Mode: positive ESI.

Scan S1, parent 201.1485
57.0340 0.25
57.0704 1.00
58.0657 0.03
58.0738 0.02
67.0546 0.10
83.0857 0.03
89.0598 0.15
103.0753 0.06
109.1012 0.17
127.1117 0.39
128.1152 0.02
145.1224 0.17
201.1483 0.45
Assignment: Ion formula C11H21O3+; adduct and structure open. Retention 5.5 min.
Annotated peaks: 57.0340 C3H5O+; 57.0704 C4H9+; 67.0546 C5H7+; 103.0753 C5H11O2+; 109.1012 C8H13+; 127.1117 C8H15O+; 145.1224 C8H17O2+; 201.1483 C11H21O3+ precursor

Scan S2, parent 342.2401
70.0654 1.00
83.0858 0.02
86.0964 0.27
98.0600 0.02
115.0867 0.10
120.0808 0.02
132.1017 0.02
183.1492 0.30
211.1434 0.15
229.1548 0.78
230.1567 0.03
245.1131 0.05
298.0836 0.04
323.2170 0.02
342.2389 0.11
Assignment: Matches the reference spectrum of diprotin A. Formula C17H31N3O4, ion [M+H]+, structure CCC(C)C(N)C(=O)N1CCCC1C(=O)NC(C(=O)O)C(C)CC. Regioisomers cannot be ruled out by MS2. Retention 5.5 min.
Annotated peaks: 70.0654 C4H8N+; 86.0964 C5H12N+; 98.0600 C5H8NO+; 132.1017 C6H14NO2+; 183.1492 C10H19N2O+; 211.1434 C11H19N2O2+; 229.1548 C11H21N2O3+; 342.2389 C17H32N3O4+ precursor

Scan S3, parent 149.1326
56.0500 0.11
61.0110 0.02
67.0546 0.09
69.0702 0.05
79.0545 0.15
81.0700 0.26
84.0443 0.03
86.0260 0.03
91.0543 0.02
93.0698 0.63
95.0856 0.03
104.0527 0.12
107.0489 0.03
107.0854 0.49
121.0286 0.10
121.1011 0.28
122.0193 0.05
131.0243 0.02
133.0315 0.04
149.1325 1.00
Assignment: Ion formula C11H17+; adduct and structure open. Retention 5.5 min.
Annotated peaks: 67.0546 C5H7+; 69.0702 C5H9+; 79.0545 C6H7+; 81.0700 C6H9+; 93.0698 C7H9+; 95.0856 C7H11+; 107.0854 C8H11+; 121.1011 C9H13+; 149.1325 C11H17+ precursor

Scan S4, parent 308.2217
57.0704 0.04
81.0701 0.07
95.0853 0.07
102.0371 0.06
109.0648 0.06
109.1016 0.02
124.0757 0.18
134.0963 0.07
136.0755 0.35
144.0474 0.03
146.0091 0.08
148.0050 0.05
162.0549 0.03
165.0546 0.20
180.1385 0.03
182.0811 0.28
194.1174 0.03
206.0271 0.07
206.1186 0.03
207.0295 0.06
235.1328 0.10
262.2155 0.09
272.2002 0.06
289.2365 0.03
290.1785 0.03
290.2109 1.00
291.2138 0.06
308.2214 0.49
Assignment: Ion C18H30NO3+, likely [M+H]+ of C18H29NO3; structure open. Retention 5.6 min.
Annotated peaks: 57.0704 C4H9+; 81.0701 C6H9+; 95.0853 C7H11+; 109.0648 C7H9O+; 124.0757 C7H10NO+; 134.0963 C9H12N+; 136.0755 C8H10NO+; 165.0546 C9H9O3+; 182.0811 C9H12NO3+; 235.1328 C14H19O3+; 262.2155 C17H28NO+; 272.2002 C18H26NO+; 290.2109 C18H28NO2+; 308.2214 C18H30NO3+ precursor

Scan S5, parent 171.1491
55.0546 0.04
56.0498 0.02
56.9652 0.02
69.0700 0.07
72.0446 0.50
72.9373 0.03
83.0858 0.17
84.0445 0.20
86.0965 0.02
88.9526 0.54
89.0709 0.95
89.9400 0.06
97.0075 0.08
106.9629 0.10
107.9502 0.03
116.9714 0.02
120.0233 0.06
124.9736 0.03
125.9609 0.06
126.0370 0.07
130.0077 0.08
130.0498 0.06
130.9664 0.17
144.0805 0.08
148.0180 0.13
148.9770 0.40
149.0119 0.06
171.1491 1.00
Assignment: Ion formula C9H19N2O+; adduct and structure open. Retention 5.7 min.
Ranked candidates for C9H18N2O [M+H]+: 3-Cyclohexyl-1,1-dimethylurea, CN(C)C(=O)NC1CCCCC1: 37%; something else: 63%
Annotated peaks: 69.0700 C5H9+; 72.0446 C3H6NO+; 83.0858 C6H11+; 84.0445 C4H6NO+; 89.0709 C3H9N2O+; 171.1491 C9H19N2O+ precursor

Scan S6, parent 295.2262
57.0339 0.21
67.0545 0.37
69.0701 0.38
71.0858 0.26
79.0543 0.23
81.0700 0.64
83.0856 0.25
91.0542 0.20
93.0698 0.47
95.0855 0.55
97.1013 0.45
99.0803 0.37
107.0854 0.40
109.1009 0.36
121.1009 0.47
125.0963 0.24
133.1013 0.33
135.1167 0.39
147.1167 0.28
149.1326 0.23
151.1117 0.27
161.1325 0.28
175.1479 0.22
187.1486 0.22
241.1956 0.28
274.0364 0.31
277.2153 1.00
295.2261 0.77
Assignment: Ion formula C18H31O3+; adduct and structure open. Retention 5.9 min.
Annotated peaks: 57.0339 C3H5O+; 67.0545 C5H7+; 69.0701 C5H9+; 71.0858 C5H11+; 79.0543 C6H7+; 81.0700 C6H9+; 83.0856 C6H11+; 91.0542 C7H7+; 93.0698 C7H9+; 95.0855 C7H11+; 97.1013 C7H13+; 99.0803 C6H11O+; 107.0854 C8H11+; 109.1009 C8H13+; 121.1009 C9H13+; 125.0963 C8H13O+; 133.1013 C10H13+; 135.1167 C10H15+; 147.1167 C11H15+; 149.1326 C11H17+; 151.1117 C10H15O+; 161.1325 C12H17+; 175.1479 C13H19+; 241.1956 C18H25+; 277.2153 C18H29O2+; 295.2261 C18H31O3+ precursor

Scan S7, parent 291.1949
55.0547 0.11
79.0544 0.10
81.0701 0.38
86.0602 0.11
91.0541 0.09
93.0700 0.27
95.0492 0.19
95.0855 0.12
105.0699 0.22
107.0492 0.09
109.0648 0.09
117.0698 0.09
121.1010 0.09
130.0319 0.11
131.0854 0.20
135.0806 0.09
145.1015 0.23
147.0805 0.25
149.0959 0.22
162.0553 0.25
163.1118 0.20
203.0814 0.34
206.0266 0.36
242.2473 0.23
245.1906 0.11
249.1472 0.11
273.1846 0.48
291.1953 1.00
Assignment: Ion formula C18H27O3+; adduct and structure open. Retention 5.9 min.
Annotated peaks: 55.0547 C4H7+; 79.0544 C6H7+; 81.0701 C6H9+; 91.0541 C7H7+; 93.0700 C7H9+; 95.0492 C6H7O+; 95.0855 C7H11+; 105.0699 C8H9+; 107.0492 C7H7O+; 109.0648 C7H9O+; 117.0698 C9H9+; 121.1010 C9H13+; 131.0854 C10H11+; 135.0806 C9H11O+; 145.1015 C11H13+; 147.0805 C10H11O+; 149.0959 C10H13O+; 163.1118 C11H15O+; 245.1906 C17H25O+; 273.1846 C18H25O2+; 291.1953 C18H27O3+ precursor

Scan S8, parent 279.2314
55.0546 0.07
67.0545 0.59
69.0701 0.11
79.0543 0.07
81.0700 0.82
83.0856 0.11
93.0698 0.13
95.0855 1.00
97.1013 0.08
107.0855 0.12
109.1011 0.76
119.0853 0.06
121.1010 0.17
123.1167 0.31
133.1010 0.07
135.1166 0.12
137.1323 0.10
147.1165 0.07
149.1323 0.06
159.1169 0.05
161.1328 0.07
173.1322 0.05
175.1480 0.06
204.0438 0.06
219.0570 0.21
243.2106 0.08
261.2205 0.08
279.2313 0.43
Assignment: Ion formula C18H31O2+; adduct and structure open. Retention 6.0 min.
Annotated peaks: 55.0546 C4H7+; 67.0545 C5H7+; 69.0701 C5H9+; 79.0543 C6H7+; 81.0700 C6H9+; 83.0856 C6H11+; 93.0698 C7H9+; 95.0855 C7H11+; 97.1013 C7H13+; 107.0855 C8H11+; 109.1011 C8H13+; 119.0853 C9H11+; 121.1010 C9H13+; 123.1167 C9H15+; 133.1010 C10H13+; 135.1166 C10H15+; 137.1323 C10H17+; 147.1165 C11H15+; 149.1323 C11H17+; 161.1328 C12H17+; 175.1480 C13H19+; 243.2106 C18H27+; 261.2205 C18H29O+; 279.2313 C18H31O2+ precursor

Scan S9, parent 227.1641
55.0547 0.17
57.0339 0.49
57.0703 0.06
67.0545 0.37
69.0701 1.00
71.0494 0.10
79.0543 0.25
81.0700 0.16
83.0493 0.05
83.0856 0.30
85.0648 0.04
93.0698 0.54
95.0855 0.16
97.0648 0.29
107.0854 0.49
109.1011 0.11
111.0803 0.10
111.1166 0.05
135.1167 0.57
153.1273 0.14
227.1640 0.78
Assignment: Ion formula C13H23O3+; adduct and structure open. Retention 6.0 min.
Annotated peaks: 55.0547 C4H7+; 57.0339 C3H5O+; 57.0703 C4H9+; 67.0545 C5H7+; 69.0701 C5H9+; 71.0494 C4H7O+; 79.0543 C6H7+; 81.0700 C6H9+; 83.0493 C5H7O+; 83.0856 C6H11+; 93.0698 C7H9+; 95.0855 C7H11+; 97.0648 C6H9O+; 107.0854 C8H11+; 109.1011 C8H13+; 111.0803 C7H11O+; 111.1166 C8H15+; 135.1167 C10H15+; 153.1273 C10H17O+; 227.1640 C13H23O3+ precursor

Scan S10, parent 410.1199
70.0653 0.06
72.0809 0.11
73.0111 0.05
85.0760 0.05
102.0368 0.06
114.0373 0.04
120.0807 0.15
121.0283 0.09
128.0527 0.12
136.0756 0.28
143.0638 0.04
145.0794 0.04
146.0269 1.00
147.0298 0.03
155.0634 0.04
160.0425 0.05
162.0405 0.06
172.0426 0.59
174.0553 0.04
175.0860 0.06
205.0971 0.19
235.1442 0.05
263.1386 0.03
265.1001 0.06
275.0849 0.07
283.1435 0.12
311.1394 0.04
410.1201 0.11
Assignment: Ion C18H24N3O4S2+, likely [M+H]+ of C18H23N3O4S2; structure open. Retention 6.1 min.
Annotated peaks: 70.0653 C4H8N+; 72.0809 C4H10N+; 73.0111 C3H5S+; 85.0760 C4H9N2+; 102.0368 C4H8NS+; 114.0373 C5H8NS+; 120.0807 C8H10N+; 121.0283 C7H5O2+; 128.0527 C6H10NS+; 136.0756 C8H10NO+; 143.0638 C6H11N2S+; 146.0269 C5H8NO2S+; 155.0634 C7H11N2S+; 160.0425 C6H10NO2S+; 162.0405 C6H12NS2+; 172.0426 C7H10NO2S+; 174.0553 C10H8NO2+; 175.0860 C10H11N2O+; 205.0971 C11H13N2O2+; 235.1442 C13H19N2O2+; 265.1001 C13H17N2O2S+; 275.0849 C14H15N2O2S+; 283.1435 C17H19N2O2+; 410.1201 C18H24N3O4S2+ precursor

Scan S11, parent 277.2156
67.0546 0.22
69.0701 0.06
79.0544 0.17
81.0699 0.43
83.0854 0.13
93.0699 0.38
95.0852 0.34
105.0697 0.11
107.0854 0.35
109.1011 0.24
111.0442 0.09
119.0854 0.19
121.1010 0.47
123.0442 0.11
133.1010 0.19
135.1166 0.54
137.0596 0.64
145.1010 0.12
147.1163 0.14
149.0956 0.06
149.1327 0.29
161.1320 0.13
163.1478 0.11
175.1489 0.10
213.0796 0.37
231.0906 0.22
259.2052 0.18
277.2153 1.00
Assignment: Ion formula C18H29O2+; adduct and structure open. Likely class: Fatty Acyls. Retention 6.1 min.
Annotated peaks: 67.0546 C5H7+; 69.0701 C5H9+; 79.0544 C6H7+; 81.0699 C6H9+; 83.0854 C6H11+; 93.0699 C7H9+; 95.0852 C7H11+; 105.0697 C8H9+; 107.0854 C8H11+; 109.1011 C8H13+; 111.0442 C6H7O2+; 119.0854 C9H11+; 121.1010 C9H13+; 123.0442 C7H7O2+; 133.1010 C10H13+; 135.1166 C10H15+; 137.0596 C8H9O2+; 145.1010 C11H13+; 147.1163 C11H15+; 149.0956 C10H13O+; 149.1327 C11H17+; 161.1320 C12H17+; 163.1478 C12H19+; 175.1489 C13H19+; 259.2052 C18H27O+; 277.2153 C18H29O2+ precursor

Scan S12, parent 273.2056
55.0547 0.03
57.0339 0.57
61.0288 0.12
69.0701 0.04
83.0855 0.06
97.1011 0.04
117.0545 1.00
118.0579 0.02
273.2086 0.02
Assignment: Ion C15H29O4+, likely [M+H]+ of C15H28O4; structure open. Retention 6.1 min.
Ranked candidates for C15H28O4 [M+H]+: (2-nonyl-1,3-dioxolan-4-yl)methyl acetate, CCCCCCCCCC1OCC(COC(C)=O)O1: 43%; something else: 57%
Annotated peaks: 57.0339 C3H5O+; 61.0288 C2H5O2+; 69.0701 C5H9+; 83.0855 C6H11+; 117.0545 C5H9O3+; 273.2086 C15H29O4+ precursor

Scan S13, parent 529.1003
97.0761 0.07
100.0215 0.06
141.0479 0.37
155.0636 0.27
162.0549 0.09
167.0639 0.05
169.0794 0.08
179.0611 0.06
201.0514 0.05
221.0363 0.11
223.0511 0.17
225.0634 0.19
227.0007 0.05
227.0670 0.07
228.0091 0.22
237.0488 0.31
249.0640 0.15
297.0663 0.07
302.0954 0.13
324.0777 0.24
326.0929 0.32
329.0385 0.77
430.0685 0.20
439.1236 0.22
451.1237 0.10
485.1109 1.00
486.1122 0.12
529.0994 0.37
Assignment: Ion C22H26N4NaO4S3+, likely [M+Na]+ of C22H26N4O4S3; structure open. Retention 6.2 min.
Annotated peaks: 97.0761 C5H9N2+; 100.0215 C4H6NS+; 141.0479 C6H9N2S+; 155.0636 C7H11N2S+; 162.0549 C9H8NO2+; 167.0639 C8H11N2S+; 169.0794 C8H13N2S+; 225.0634 C11H10N2NaO2+; 228.0091 C10H7NNaO2S+; 324.0777 C15H15N3NaO2S+; 326.0929 C15H17N3NaO2S+; 430.0685 C18H21N3NaO2S3+; 439.1236 C20H24N4NaO2S2+; 451.1237 C21H24N4NaO2S2+; 485.1109 C21H26N4NaO2S3+; 529.0994 C22H26N4NaO4S3+ precursor

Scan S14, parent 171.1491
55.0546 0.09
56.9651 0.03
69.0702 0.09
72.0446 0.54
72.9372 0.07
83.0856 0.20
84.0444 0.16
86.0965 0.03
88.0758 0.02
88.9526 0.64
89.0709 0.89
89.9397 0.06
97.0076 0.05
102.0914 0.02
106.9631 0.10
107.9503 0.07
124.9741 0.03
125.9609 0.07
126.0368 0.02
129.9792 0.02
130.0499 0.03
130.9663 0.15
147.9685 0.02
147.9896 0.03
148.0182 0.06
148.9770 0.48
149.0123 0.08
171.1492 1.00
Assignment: Ion formula C9H19N2O+; adduct and structure open. Retention 6.2 min.
Ranked candidates for C9H18N2O [M+H]+: 3-Cyclohexyl-1,1-dimethylurea, CN(C)C(=O)NC1CCCCC1: 38%; something else: 62%
Annotated peaks: 55.0546 C4H7+; 69.0702 C5H9+; 72.0446 C3H6NO+; 83.0856 C6H11+; 84.0444 C4H6NO+; 89.0709 C3H9N2O+; 171.1492 C9H19N2O+ precursor

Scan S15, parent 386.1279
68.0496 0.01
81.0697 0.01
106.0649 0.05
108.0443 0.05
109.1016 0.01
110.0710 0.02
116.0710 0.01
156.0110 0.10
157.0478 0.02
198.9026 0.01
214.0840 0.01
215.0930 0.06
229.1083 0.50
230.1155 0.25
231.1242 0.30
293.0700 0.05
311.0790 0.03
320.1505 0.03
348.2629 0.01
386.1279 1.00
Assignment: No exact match. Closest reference: Sulfapyrazole, Cc1cc(NS(=O)(=O)c2ccc(N)cc2)n(-c2ccccc2)n1 ([M+H]+ 329.1067), shifted by +57.0215 (+C2H3NO). (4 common, 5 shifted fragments) Formula C18H19N5O3S, [M+H]+. Treat the relationship as a lead only. Retention 6.2 min.
Annotated peaks: 68.0496 C4H6N+; 106.0649 C7H8N+; 108.0443 C6H6NO+; 156.0110 C6H6NO2S+; 215.0930 C11H11N4O+; 229.1083 C12H13N4O+; 230.1155 C12H14N4O+•; 231.1242 C12H15N4O+; 293.0700 C12H13N4O3S+; 386.1279 C18H20N5O3S+ precursor

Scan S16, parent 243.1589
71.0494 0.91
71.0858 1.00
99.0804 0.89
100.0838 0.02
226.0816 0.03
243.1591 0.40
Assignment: Ion formula C13H23O4+; adduct and structure open. Retention 6.3 min.
Ranked candidates for C13H24O5 [M+H-H2O]+: (3-butanoyloxy-2-hydroxypropyl) hexanoate, CCCCCC(=O)OCC(O)COC(=O)CCC: 12%; (1-butanoyloxy-3-hydroxypropan-2-yl) hexanoate, CCCCCC(=O)OC(CO)COC(=O)CCC (in silico): 4%; something else: 84%
Annotated peaks: 71.0494 C4H7O+; 71.0858 C5H11+; 99.0804 C6H11O+; 243.1591 C13H23O4+ precursor

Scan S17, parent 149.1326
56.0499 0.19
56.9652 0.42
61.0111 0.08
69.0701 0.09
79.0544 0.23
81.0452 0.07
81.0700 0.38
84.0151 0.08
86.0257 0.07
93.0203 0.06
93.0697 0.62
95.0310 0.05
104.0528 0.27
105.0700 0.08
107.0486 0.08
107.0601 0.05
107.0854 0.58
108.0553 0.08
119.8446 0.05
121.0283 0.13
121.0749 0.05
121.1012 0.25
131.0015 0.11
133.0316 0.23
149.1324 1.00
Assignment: Ion formula C11H17+; adduct and structure open. Retention 6.3 min.
Annotated peaks: 69.0701 C5H9+; 79.0544 C6H7+; 81.0700 C6H9+; 93.0697 C7H9+; 105.0700 C8H9+; 107.0854 C8H11+; 121.1012 C9H13+; 149.1324 C11H17+ precursor

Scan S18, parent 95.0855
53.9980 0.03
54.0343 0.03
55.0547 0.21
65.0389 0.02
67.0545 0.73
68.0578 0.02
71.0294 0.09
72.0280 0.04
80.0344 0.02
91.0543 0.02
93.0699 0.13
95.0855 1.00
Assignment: Ion formula C7H11+; adduct and structure open. Retention 6.4 min.
Annotated peaks: 55.0547 C4H7+; 67.0545 C5H7+; 95.0855 C7H11+ precursor

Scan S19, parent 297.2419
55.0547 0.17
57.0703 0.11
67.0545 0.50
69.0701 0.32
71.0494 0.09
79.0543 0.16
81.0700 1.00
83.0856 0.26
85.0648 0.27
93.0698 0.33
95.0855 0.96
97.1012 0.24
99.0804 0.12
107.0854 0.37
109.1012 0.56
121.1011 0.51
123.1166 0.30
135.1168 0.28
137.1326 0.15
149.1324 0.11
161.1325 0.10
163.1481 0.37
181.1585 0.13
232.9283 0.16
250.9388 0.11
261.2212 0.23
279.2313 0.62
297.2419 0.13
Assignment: Ion formula C18H33O3+; adduct and structure open. Retention 6.4 min.
Annotated peaks: 55.0547 C4H7+; 57.0703 C4H9+; 67.0545 C5H7+; 69.0701 C5H9+; 71.0494 C4H7O+; 79.0543 C6H7+; 81.0700 C6H9+; 83.0856 C6H11+; 85.0648 C5H9O+; 93.0698 C7H9+; 95.0855 C7H11+; 97.1012 C7H13+; 99.0804 C6H11O+; 107.0854 C8H11+; 109.1012 C8H13+; 121.1011 C9H13+; 123.1166 C9H15+; 135.1168 C10H15+; 137.1326 C10H17+; 149.1324 C11H17+; 161.1325 C12H17+; 163.1481 C12H19+; 181.1585 C12H21O+; 261.2212 C18H29O+; 279.2313 C18H31O2+; 297.2419 C18H33O3+ precursor

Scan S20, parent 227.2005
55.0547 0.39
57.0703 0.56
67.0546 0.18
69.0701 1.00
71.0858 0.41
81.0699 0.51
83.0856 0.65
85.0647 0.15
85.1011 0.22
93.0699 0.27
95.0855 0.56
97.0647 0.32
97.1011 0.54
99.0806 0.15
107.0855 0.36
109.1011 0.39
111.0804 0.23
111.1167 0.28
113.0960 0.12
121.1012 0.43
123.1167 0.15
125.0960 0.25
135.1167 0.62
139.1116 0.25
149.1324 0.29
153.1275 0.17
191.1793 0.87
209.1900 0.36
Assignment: Ion formula C14H27O2+; adduct and structure open. Retention 6.4 min.
Annotated peaks: 55.0547 C4H7+; 57.0703 C4H9+; 67.0546 C5H7+; 69.0701 C5H9+; 71.0858 C5H11+; 81.0699 C6H9+; 83.0856 C6H11+; 85.0647 C5H9O+; 85.1011 C6H13+; 93.0699 C7H9+; 95.0855 C7H11+; 97.0647 C6H9O+; 97.1011 C7H13+; 99.0806 C6H11O+; 107.0855 C8H11+; 109.1011 C8H13+; 111.0804 C7H11O+; 111.1167 C8H15+; 113.0960 C7H13O+; 121.1012 C9H13+; 123.1167 C9H15+; 125.0960 C8H13O+; 139.1116 C9H15O+; 149.1324 C11H17+; 153.1275 C10H17O+; 191.1793 C14H23+; 209.1900 C14H25O+

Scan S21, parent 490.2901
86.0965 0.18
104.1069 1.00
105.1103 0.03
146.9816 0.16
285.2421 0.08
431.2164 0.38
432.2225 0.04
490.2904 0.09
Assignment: Lipid LPC 14:0 (C22H46NO7P, [M+Na]+), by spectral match. Retention 6.5 min.
Annotated peaks: 86.0965 C5H12N+; 104.1069 C5H14NO+; 146.9816 C2H5NaO4P+; 285.2421 C17H33O3+; 431.2164 C19H37NaO7P+; 490.2904 C22H46NNaO7P+ precursor

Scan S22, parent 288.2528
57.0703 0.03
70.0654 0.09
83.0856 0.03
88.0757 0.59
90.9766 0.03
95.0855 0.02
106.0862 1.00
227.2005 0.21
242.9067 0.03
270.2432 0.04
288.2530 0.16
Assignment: C16H33NO3, seen as [M+H]+. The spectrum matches Lauryl diethanolamide, CCCCCCCCCCCC(=O)N(CCO)CCO (MSI level 2). Chain isomers are possible. Retention 6.5 min.
Annotated peaks: 57.0703 C4H9+; 70.0654 C4H8N+; 83.0856 C6H11+; 88.0757 C4H10NO+; 95.0855 C7H11+; 106.0862 C4H12NO2+; 227.2005 C14H27O2+; 270.2432 C16H32NO2+; 288.2530 C16H34NO3+ precursor

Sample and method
Source given for the study: food fermentation metagenome
MS platform: Q Exactive
Preparation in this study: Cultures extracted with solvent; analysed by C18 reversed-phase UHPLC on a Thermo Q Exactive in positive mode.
Method: C18 RP-UHPLC positive, Q Exactive
Project: cheese cultures - Jan 2018
Tags: cheese, bacteria, fungi, untargeted
Accession: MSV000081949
